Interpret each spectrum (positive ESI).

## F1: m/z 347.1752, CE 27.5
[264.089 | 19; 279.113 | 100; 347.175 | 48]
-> Ion C22H23N2O2+, likely [M+H]+ of C22H22N2O2; structure open. Estimated probability 0.92.
Structure candidates for C22H22N2O2 [M+H]+, most likely first: N-cyclopentyl-2-(4-methoxyphenyl)quinoline-4-carboxamide, COc1ccc(-c2cc(C(=O)NC3CCCC3)c3ccccc3n2)cc1, p=0.09; N-cyclopentyl-2-(3-methoxyphenyl)quinoline-4-carboxamide, COc1cccc(-c2cc(C(=O)NC3CCCC3)c3ccccc3n2)c1, p=0.05; none of these, p=0.86
Annotated peaks: 347.175 = precursor; 279.113 = C17H15N2O2+; 264.089 = C16H12N2O2+•

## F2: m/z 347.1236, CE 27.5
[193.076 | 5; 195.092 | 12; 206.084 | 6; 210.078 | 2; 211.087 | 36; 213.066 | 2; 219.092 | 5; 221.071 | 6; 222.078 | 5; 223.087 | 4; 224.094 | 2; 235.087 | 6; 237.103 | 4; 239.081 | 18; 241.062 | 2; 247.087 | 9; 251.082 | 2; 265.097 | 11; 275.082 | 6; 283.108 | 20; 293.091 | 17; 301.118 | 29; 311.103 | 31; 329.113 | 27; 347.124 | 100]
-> Ion C17H19N2O6+, likely [M+H]+ of C17H18N2O6; structure open. Likely class: Harmala alkaloids. Estimated probability 0.94.
Structure candidates for C17H18N2O6 [M+H]+, most likely first: O=C(O)c1cc2c([nH]c3ccccc32)c(C(O)CC(O)C(O)CO)n1 (in silico), p=0.13; O=C(O)C(O)CC(O)C(O)C(O)c1nccc2c1[nH]c1ccccc12 (in silico), p=0.04; none of these, p=0.83
Annotated peaks: 347.124 = precursor; 329.113 = C17H17N2O5+; 311.103 = C17H15N2O4+; 301.118 = C16H17N2O4+; 293.091 = C17H13N2O3+; 283.108 = C16H15N2O3+; 275.082 = C17H11N2O2+; 265.097 = C16H13N2O2+; 251.082 = C15H11N2O2+; 247.087 = C16H11N2O+; 241.062 = C13H9N2O3+; 239.081 = C14H11N2O2+; 237.103 = C15H13N2O+; 235.087 = C15H11N2O+; 223.087 = C14H11N2O+; 222.078 = C14H10N2O+•; 221.071 = C14H9N2O+; 219.092 = C15H11N2+; 213.066 = C12H9N2O2+; 211.087 = C13H11N2O+; 206.084 = C14H10N2+•; 195.092 = C13H11N2+; 193.076 = C13H9N2+

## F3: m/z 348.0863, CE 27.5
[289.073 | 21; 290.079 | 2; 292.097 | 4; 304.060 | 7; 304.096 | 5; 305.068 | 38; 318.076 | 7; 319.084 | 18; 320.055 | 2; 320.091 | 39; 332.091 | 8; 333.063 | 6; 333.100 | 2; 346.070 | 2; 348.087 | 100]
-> Composition C20H14NO5+; not identified further. Estimated probability 0.98.
Annotated peaks: 348.087 = precursor; 333.063 = C19H11NO5+•; 320.091 = C19H14NO4+; 320.055 = C18H10NO5+; 319.084 = C19H13NO4+•; 318.076 = C19H12NO4+; 305.068 = C18H11NO4+•; 304.096 = C19H14NO3+; 304.060 = C18H10NO4+; 292.097 = C18H14NO3+; 289.073 = C18H11NO3+•

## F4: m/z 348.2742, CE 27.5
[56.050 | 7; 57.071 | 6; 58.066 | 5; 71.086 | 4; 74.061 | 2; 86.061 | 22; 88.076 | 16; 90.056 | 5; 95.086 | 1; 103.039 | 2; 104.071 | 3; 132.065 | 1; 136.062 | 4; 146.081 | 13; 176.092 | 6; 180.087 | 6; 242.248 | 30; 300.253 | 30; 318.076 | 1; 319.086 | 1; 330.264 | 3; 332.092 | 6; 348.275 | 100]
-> Ion formula probably C18H38NO5+. Estimated probability 0.84.
Annotated peaks: 348.275 = precursor; 330.264 = C18H36NO4+; 300.253 = C17H34NO3+; 242.248 = C15H32NO+; 180.087 = C6H14NO5+; 176.092 = C7H14NO4+; 146.081 = C6H12NO3+; 132.065 = C5H10NO3+; 104.071 = C4H10NO2+; 103.039 = C4H7O3+; 95.086 = C7H11+; 90.056 = C3H8NO2+; 88.076 = C4H10NO+; 86.061 = C4H8NO+; 74.061 = C3H8NO+; 71.086 = C5H11+; 58.066 = C3H8N+; 57.071 = C4H9+; 56.050 = C3H6N+

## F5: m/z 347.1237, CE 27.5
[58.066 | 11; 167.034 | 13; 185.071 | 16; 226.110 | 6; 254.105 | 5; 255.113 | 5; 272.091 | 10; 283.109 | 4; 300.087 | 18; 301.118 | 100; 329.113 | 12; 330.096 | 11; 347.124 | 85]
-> Ion C17H19N2O6+, likely [M+H]+ of C17H18N2O6; structure open. Likely class: Carboxylic acids and derivatives. Estimated probability 0.79.
Annotated peaks: 347.124 = precursor; 330.096 = C17H16NO6+; 329.113 = C17H17N2O5+; 301.118 = C16H17N2O4+; 300.087 = C16H14NO5+; 283.109 = C16H15N2O3+; 272.091 = C15H14NO4+; 255.113 = C15H15N2O2+; 185.071 = C11H9N2O+; 167.034 = C8H7O4+; 58.066 = C3H8N+

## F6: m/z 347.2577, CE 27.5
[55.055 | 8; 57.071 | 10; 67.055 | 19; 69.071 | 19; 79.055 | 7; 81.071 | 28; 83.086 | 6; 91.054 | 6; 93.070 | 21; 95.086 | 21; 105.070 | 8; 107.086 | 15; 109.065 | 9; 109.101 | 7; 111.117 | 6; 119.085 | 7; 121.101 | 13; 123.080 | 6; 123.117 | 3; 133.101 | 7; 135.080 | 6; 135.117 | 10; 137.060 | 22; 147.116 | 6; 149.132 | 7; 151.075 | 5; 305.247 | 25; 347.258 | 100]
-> Composition C22H35O3+; not identified further. Estimated probability 1.00.
Annotated peaks: 347.258 = precursor; 305.247 = C20H33O2+; 151.075 = C9H11O2+; 149.132 = C11H17+; 147.116 = C11H15+; 137.060 = C8H9O2+; 135.117 = C10H15+; 135.080 = C9H11O+; 133.101 = C10H13+; 123.117 = C9H15+; 123.080 = C8H11O+; 121.101 = C9H13+; 119.085 = C9H11+; 111.117 = C8H15+; 109.101 = C8H13+; 109.065 = C7H9O+; 107.086 = C8H11+; 105.070 = C8H9+; 95.086 = C7H11+; 93.070 = C7H9+; 91.054 = C7H7+; 83.086 = C6H11+; 81.071 = C6H9+; 79.055 = C6H7+; 69.071 = C5H9+; 67.055 = C5H7+; 57.071 = C4H9+; 55.055 = C4H7+

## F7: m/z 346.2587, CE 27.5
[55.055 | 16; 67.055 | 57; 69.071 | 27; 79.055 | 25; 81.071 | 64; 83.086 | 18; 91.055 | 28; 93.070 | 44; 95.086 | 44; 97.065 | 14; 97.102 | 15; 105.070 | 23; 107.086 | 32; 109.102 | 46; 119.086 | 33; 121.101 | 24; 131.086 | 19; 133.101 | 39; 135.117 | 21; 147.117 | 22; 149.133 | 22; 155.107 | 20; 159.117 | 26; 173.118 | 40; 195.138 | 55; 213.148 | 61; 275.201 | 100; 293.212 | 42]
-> Ion C18H36NO5+, likely [M+NH4]+ of C18H32O5; structure open. Likely class: Fatty Acyls. Estimated probability 0.95.
Annotated peaks: 293.212 = C18H29O3+; 275.201 = C18H27O2+; 213.148 = C12H21O3+; 173.118 = C9H17O3+; 159.117 = C12H15+; 155.107 = C9H15O2+; 149.133 = C11H17+; 147.117 = C11H15+; 135.117 = C10H15+; 133.101 = C10H13+; 131.086 = C10H11+; 121.101 = C9H13+; 119.086 = C9H11+; 109.102 = C8H13+; 107.086 = C8H11+; 105.070 = C8H9+; 97.102 = C7H13+; 97.065 = C6H9O+; 95.086 = C7H11+; 93.070 = C7H9+; 91.055 = C7H7+; 83.086 = C6H11+; 81.071 = C6H9+; 79.055 = C6H7+; 69.071 = C5H9+; 67.055 = C5H7+; 55.055 = C4H7+

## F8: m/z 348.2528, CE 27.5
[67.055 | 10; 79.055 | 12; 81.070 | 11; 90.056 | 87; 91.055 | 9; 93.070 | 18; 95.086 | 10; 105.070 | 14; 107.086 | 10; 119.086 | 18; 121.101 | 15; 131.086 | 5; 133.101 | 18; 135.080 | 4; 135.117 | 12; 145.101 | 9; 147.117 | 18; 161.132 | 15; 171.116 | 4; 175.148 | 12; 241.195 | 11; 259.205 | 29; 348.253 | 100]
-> Composition C21H34NO3+; not identified further. Likely class: Carboxylic acids and derivatives. Estimated probability 1.00.
Annotated peaks: 348.253 = precursor; 259.205 = C18H27O+; 241.195 = C18H25+; 175.148 = C13H19+; 171.116 = C13H15+; 161.132 = C12H17+; 147.117 = C11H15+; 145.101 = C11H13+; 135.117 = C10H15+; 135.080 = C9H11O+; 133.101 = C10H13+; 131.086 = C10H11+; 121.101 = C9H13+; 119.086 = C9H11+; 107.086 = C8H11+; 105.070 = C8H9+; 95.086 = C7H11+; 93.070 = C7H9+; 91.055 = C7H7+; 90.056 = C3H8NO2+; 81.070 = C6H9+; 79.055 = C6H7+; 67.055 = C5H7+

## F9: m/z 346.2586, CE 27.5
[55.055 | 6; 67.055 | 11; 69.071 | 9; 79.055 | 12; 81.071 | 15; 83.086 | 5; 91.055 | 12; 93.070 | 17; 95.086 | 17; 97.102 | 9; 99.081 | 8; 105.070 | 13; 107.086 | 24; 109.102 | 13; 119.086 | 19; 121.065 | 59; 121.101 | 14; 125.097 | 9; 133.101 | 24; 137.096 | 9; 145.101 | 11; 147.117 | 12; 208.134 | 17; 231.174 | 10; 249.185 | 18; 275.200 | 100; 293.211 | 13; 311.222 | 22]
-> Ion C18H36NO5+, likely [M+NH4]+ of C18H32O5; structure open. Estimated probability 0.92.
Annotated peaks: 311.222 = C18H31O4+; 293.211 = C18H29O3+; 275.200 = C18H27O2+; 249.185 = C16H25O2+; 231.174 = C16H23O+; 147.117 = C11H15+; 145.101 = C11H13+; 137.096 = C9H13O+; 133.101 = C10H13+; 125.097 = C8H13O+; 121.101 = C9H13+; 121.065 = C8H9O+; 119.086 = C9H11+; 109.102 = C8H13+; 107.086 = C8H11+; 105.070 = C8H9+; 99.081 = C6H11O+; 97.102 = C7H13+; 95.086 = C7H11+; 93.070 = C7H9+; 91.055 = C7H7+; 83.086 = C6H11+; 81.071 = C6H9+; 79.055 = C6H7+; 69.071 = C5H9+; 67.055 = C5H7+; 55.055 = C4H7+

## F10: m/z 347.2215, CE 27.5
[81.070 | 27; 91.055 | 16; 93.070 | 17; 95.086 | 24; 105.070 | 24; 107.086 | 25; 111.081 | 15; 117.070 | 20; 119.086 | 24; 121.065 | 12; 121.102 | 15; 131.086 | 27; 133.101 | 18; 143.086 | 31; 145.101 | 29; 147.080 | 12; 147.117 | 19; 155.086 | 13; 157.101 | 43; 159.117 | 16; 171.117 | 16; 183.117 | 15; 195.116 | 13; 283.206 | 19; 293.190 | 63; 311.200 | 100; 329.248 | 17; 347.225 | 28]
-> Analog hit: Gitoxigenin | CC12CCC(O)CC1CCC1C2CCC2(C)C(C3=CC(=O)OC3)C(O)CC12O | [M+H-H2O]+ | delta -26.0157 | -C2H2. 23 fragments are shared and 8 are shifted. Ion formula C21H31O4+. Treat the relationship as a lead only.
Annotated peaks: 347.225 = precursor; 311.200 = C21H27O2+; 293.190 = C21H25O+; 283.206 = C20H27O+; 183.117 = C14H15+; 171.117 = C13H15+; 159.117 = C12H15+; 157.101 = C12H13+; 155.086 = C12H11+; 147.117 = C11H15+; 145.101 = C11H13+; 143.086 = C11H11+; 133.101 = C10H13+; 131.086 = C10H11+; 121.102 = C9H13+; 121.065 = C8H9O+; 119.086 = C9H11+; 117.070 = C9H9+; 107.086 = C8H11+; 105.070 = C8H9+; 95.086 = C7H11+; 93.070 = C7H9+; 91.055 = C7H7+; 81.070 = C6H9+

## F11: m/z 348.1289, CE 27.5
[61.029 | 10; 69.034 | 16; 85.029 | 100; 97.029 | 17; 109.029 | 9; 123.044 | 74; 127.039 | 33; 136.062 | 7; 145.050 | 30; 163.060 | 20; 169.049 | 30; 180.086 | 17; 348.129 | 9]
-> Composition C14H22NO9+; not identified further. Likely class: Organooxygen compounds. Estimated probability 1.00.
Annotated peaks: 348.129 = precursor; 180.086 = C6H14NO5+; 169.049 = C8H9O4+; 163.060 = C6H11O5+; 145.050 = C6H9O4+; 127.039 = C6H7O3+; 123.044 = C7H7O2+; 109.029 = C6H5O2+; 97.029 = C5H5O2+; 85.029 = C4H5O2+; 69.034 = C4H5O+; 61.029 = C2H5O2+

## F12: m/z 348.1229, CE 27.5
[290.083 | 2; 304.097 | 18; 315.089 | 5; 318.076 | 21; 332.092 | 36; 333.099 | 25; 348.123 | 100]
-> Level 2: Chelerythrine | C21H18NO4 | [M]+ | COc1ccc2c(c[n+](C)c3c4cc5c(cc4ccc23)OCO5)c1OC. Compound class: Alkaloids and derivatives / Benzophenanthridine alkaloids.
Annotated peaks: 348.123 = precursor; 333.099 = C20H15NO4+•; 332.092 = C20H14NO4+; 318.076 = C19H12NO4+; 315.089 = C20H13NO3+•; 304.097 = C19H14NO3+

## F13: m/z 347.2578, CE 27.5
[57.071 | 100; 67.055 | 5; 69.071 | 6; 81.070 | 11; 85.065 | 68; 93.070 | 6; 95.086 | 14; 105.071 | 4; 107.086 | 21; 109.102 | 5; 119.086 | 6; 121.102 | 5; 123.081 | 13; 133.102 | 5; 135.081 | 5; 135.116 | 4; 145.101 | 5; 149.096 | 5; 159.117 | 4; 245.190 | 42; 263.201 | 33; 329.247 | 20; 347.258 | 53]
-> Composition C22H35O3+; not identified further. Estimated probability 0.99.
Annotated peaks: 347.258 = precursor; 329.247 = C22H33O2+; 263.201 = C17H27O2+; 245.190 = C17H25O+; 159.117 = C12H15+; 149.096 = C10H13O+; 145.101 = C11H13+; 135.116 = C10H15+; 135.081 = C9H11O+; 133.102 = C10H13+; 123.081 = C8H11O+; 121.102 = C9H13+; 119.086 = C9H11+; 109.102 = C8H13+; 107.086 = C8H11+; 105.071 = C8H9+; 95.086 = C7H11+; 93.070 = C7H9+; 85.065 = C5H9O+; 81.070 = C6H9+; 69.071 = C5H9+; 67.055 = C5H7+; 57.071 = C4H9+

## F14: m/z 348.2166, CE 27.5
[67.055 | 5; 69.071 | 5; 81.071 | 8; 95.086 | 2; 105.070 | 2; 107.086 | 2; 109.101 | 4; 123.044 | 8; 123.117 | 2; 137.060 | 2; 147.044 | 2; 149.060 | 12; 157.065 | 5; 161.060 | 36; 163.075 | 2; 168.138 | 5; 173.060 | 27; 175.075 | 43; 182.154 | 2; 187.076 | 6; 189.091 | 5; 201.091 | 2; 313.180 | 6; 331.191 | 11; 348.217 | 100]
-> Composition C20H30NO4+; not identified further. Estimated probability 0.98.
Annotated peaks: 348.217 = precursor; 331.191 = C20H27O4+; 313.180 = C20H25O3+; 201.091 = C13H13O2+; 189.091 = C12H13O2+; 187.076 = C12H11O2+; 182.154 = C11H20NO+; 175.075 = C11H11O2+; 173.060 = C11H9O2+; 168.138 = C10H18NO+; 163.075 = C10H11O2+; 161.060 = C10H9O2+; 157.065 = C11H9O+; 149.060 = C9H9O2+; 147.044 = C9H7O2+; 137.060 = C8H9O2+; 123.117 = C9H15+; 123.044 = C7H7O2+; 109.101 = C8H13+; 107.086 = C8H11+; 105.070 = C8H9+; 95.086 = C7H11+; 81.071 = C6H9+; 69.071 = C5H9+; 67.055 = C5H7+

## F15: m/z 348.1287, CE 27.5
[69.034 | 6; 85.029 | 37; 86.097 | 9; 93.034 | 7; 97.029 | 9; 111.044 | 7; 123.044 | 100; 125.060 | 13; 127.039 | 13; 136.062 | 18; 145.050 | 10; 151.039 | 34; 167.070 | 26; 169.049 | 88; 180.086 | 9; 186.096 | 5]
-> Composition C14H22NO9+; not identified further. Likely class: Organooxygen compounds. Estimated probability 1.00.
Annotated peaks: 180.086 = C6H14NO5+; 169.049 = C8H9O4+; 167.070 = C9H11O3+; 151.039 = C8H7O3+; 145.050 = C6H9O4+; 127.039 = C6H7O3+; 125.060 = C7H9O2+; 123.044 = C7H7O2+; 111.044 = C6H7O2+; 97.029 = C5H5O2+; 93.034 = C6H5O+; 85.029 = C4H5O2+; 69.034 = C4H5O+

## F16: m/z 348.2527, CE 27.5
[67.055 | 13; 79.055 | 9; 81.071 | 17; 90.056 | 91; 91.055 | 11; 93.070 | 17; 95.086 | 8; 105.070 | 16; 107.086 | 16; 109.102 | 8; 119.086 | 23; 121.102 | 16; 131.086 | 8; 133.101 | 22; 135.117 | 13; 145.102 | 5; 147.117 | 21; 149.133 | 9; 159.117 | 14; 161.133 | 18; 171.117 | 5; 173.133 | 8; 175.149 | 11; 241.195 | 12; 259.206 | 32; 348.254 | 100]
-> Composition C21H34NO3+; not identified further. Likely class: Carboxylic acids and derivatives. Estimated probability 1.00.
Annotated peaks: 348.254 = precursor; 259.206 = C18H27O+; 241.195 = C18H25+; 175.149 = C13H19+; 173.133 = C13H17+; 171.117 = C13H15+; 161.133 = C12H17+; 159.117 = C12H15+; 149.133 = C11H17+; 147.117 = C11H15+; 145.102 = C11H13+; 135.117 = C10H15+; 133.101 = C10H13+; 131.086 = C10H11+; 121.102 = C9H13+; 119.086 = C9H11+; 109.102 = C8H13+; 107.086 = C8H11+; 105.070 = C8H9+; 95.086 = C7H11+; 93.070 = C7H9+; 91.055 = C7H7+; 90.056 = C3H8NO2+; 81.071 = C6H9+; 79.055 = C6H7+; 67.055 = C5H7+

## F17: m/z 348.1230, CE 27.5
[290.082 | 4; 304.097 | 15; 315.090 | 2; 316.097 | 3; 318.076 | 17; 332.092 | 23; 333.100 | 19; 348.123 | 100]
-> Level 2: Chelerythrine | C21H18NO4 | [M]+ | COc1ccc2c(c[n+](C)c3c4cc5c(cc4ccc23)OCO5)c1OC. Belongs to Benzophenanthridine alkaloids.
Annotated peaks: 348.123 = precursor; 333.100 = C20H15NO4+•; 332.092 = C20H14NO4+; 318.076 = C19H12NO4+; 316.097 = C20H14NO3+; 304.097 = C19H14NO3+; 290.082 = C18H12NO3+

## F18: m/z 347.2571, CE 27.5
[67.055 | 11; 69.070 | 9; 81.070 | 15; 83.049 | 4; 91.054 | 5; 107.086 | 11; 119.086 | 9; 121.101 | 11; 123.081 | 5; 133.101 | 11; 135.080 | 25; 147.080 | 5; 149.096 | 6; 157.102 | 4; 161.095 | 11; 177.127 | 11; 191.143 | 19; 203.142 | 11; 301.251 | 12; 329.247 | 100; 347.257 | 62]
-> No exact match. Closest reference: Prostaglandin A1, CCCCCC(O)C=CC1C=CC(=O)C1CCCCCCC(=O)O ([M+H-H2O]+ 319.2268), shifted by +28.0313 (+C2H4). (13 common, 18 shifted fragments) Ion formula C22H35O3+. The scaffold is a hypothesis.
Annotated peaks: 347.257 = precursor; 329.247 = C22H33O2+; 191.143 = C13H19O+; 157.102 = C12H13+; 149.096 = C10H13O+; 147.080 = C10H11O+; 135.080 = C9H11O+; 133.101 = C10H13+; 123.081 = C8H11O+; 121.101 = C9H13+; 119.086 = C9H11+; 107.086 = C8H11+; 91.054 = C7H7+; 83.049 = C5H7O+; 81.070 = C6H9+; 69.070 = C5H9+; 67.055 = C5H7+

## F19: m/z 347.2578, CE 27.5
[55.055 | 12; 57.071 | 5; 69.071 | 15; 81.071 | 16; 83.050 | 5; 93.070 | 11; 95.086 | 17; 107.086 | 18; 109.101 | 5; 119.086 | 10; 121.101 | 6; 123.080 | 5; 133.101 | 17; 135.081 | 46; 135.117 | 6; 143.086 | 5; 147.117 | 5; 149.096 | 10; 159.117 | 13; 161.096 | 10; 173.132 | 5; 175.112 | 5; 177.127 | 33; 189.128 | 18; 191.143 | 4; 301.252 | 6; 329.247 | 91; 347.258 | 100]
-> Level 3: related to the [M+H-H2O]+ ion of Prostaglandin A1, CCCCCC(O)C=CC1C=CC(=O)C1CCCCCCC(=O)O, with +C2H4 (+28.0313 Da). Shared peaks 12, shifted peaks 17. Ion formula C22H35O3+. The link is tentative.
Annotated peaks: 347.258 = precursor; 329.247 = C22H33O2+; 301.252 = C21H33O+; 191.143 = C13H19O+; 189.128 = C13H17O+; 175.112 = C12H15O+; 173.132 = C13H17+; 161.096 = C11H13O+; 159.117 = C12H15+; 149.096 = C10H13O+; 147.117 = C11H15+; 143.086 = C11H11+; 135.117 = C10H15+; 135.081 = C9H11O+; 133.101 = C10H13+; 123.080 = C8H11O+; 121.101 = C9H13+; 119.086 = C9H11+; 109.101 = C8H13+; 107.086 = C8H11+; 95.086 = C7H11+; 93.070 = C7H9+; 83.050 = C5H7O+; 81.071 = C6H9+; 69.071 = C5H9+; 57.071 = C4H9+; 55.055 = C4H7+

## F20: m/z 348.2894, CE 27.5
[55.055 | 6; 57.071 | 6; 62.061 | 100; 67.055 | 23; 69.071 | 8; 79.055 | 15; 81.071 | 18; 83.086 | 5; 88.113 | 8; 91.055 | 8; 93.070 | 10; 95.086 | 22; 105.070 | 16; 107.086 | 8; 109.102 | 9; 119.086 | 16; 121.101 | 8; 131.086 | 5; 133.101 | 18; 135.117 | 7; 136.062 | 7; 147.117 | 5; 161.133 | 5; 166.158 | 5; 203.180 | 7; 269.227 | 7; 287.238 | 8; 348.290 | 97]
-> [M+H]+ of NAE 20:4, C22H37NO2 (rule-based lipid annotation).
Annotated peaks: 348.290 = precursor; 287.238 = C20H31O+; 269.227 = C20H29+; 203.180 = C15H23+; 161.133 = C12H17+; 147.117 = C11H15+; 135.117 = C10H15+; 133.101 = C10H13+; 131.086 = C10H11+; 121.101 = C9H13+; 119.086 = C9H11+; 109.102 = C8H13+; 107.086 = C8H11+; 105.070 = C8H9+; 95.086 = C7H11+; 93.070 = C7H9+; 91.055 = C7H7+; 88.113 = C5H14N+; 83.086 = C6H11+; 81.071 = C6H9+; 79.055 = C6H7+; 69.071 = C5H9+; 67.055 = C5H7+; 62.061 = C2H8NO+; 57.071 = C4H9+; 55.055 = C4H7+

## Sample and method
Organism listed for the study: Coptis chinensis
Acquired on: Q Exactive
Data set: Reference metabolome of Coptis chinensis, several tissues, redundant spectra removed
